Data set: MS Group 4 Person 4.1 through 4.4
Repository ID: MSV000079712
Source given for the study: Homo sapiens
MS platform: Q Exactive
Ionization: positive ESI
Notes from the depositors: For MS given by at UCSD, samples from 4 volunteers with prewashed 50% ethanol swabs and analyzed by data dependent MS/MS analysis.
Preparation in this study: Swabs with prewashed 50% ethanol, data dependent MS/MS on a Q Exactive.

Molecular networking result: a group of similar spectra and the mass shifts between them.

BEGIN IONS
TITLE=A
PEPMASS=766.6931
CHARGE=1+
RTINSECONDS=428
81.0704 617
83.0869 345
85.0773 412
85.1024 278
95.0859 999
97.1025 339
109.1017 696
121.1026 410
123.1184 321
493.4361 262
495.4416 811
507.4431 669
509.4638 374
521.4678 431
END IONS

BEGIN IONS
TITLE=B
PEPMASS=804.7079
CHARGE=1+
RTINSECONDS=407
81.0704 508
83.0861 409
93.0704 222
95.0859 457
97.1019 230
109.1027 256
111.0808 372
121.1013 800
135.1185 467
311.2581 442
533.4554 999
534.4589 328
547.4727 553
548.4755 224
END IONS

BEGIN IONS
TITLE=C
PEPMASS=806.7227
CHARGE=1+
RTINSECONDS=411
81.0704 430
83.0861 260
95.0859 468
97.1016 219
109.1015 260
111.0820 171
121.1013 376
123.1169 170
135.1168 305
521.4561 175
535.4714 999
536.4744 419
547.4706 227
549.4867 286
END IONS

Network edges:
C vs B: delta m/z 2.0148, +H2
C vs A: delta m/z 40.0296, +C3H4

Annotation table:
C: [M+NH4]+ of TG 47:2, C50H92O6 (rule-based lipid annotation). Sum composition; the individual chains are not resolved.
B: Assigned ions: 533.4554 C34H61O4+, 121.1013 C9H13+. triacylglycerol; TG 47:3; C50H90O6; [M+NH4]+. Sum composition; the individual chains are not resolved.
A: Ion formula probably C47H92NO6+.
